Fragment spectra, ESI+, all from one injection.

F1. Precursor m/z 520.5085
[518.3833,8],[517.3695,9],[517.3282,9],[504.5152,9],[481.2811,12],[319.1006,9],[293.1470,8],[282.2771,17],[265.2704,25],[264.3303,12],[264.2704,100],[256.2616,10],[254.2703,8],[253.2709,9],[252.2672,18] "C17H34N+",[243.1765,9],[159.0219,11],[124.0926,28]
Result: Lipid: Cer 18:1;O2/16:0 (C34H67NO3, [M+H-H2O]+). Double-bond positions are not determined. Observed at 770 s.

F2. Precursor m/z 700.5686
[698.4515,20],[682.5560,13],[656.4760,9],[521.5146,13],[520.5059,20] "C34H66NO2+",[503.4929,8],[408.2406,9],[400.0963,8],[288.9840,9],[282.2750,32],[265.3216,10],[264.2678,100] "C18H34N+",[215.1724,9],[190.9892,8],[183.2135,9],[177.1251,10],[166.1039,10],[163.1506,9]
Result: Lipid: HexCer 18:1;O2/16:0 (C40H77NO8, [M+H]+). Double-bond positions are not determined. Observed at 661 s.

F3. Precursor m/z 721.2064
[718.3379,12],[679.1270,14],[631.3299,18],[583.4219,14],[570.1788,14],[524.0416,16] "C23H19NNaO8S2+",[517.1341,15],[488.2740,13],[394.1404,12],[373.0989,20],[372.0980,100],[314.3595,15],[214.0650,16],[196.0379,81],[182.1558,12],[182.0288,21],[178.8762,14],[128.0559,12]
Result: Ion formula C32H38N6NaO8S2+; adduct and structure open. Another ion of the same compound would help confirm this. Observed at 193 s.

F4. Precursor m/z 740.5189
[602.5037,8],[600.5037,61],[599.5940,8],[599.5005,100] "C39H67O4+",[404.2270,8],[361.2785,10] "C26H35N+•",[330.2737,12],[314.2773,10],[313.2749,64] "C19H37O3+",[282.2810,9],[269.2236,9],[260.2374,8] "C18H30N+",[203.1826,9],[175.1496,8],[155.0161,11],[147.1186,11],[119.0906,8],[85.1132,9]
Result: [M+H]+ of PE 36:4, C41H74NO8P (rule-based lipid annotation). Observed at 601 s.

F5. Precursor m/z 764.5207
[625.5166,13] "C41H69O4+",[624.5052,57],[623.6081,8],[623.5031,100] "C41H67O4+",[597.4079,10],[496.0449,7],[393.1825,8],[313.2755,14] "C19H37O3+",[301.1235,7] "C21H17O2+",[243.2817,7],[239.2411,10],[203.0789,7],[197.1208,7],[184.0797,9],[165.1380,7],[147.1271,10],[147.0827,7],[131.0901,7]
Result: [M+H]+ of PE 38:6, C43H74NO8P (rule-based lipid annotation). Only the total of carbons and double bonds is known. Observed at 579 s.

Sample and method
Organism: Mus musculus
Mass spectrometer: maXis
Genotype: germ free
Extract: ethanol-water (9:1)
Sex: female
Method: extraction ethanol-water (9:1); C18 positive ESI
Health: healthy
Project: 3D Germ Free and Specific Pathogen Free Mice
Keywords: mouse
MassIVE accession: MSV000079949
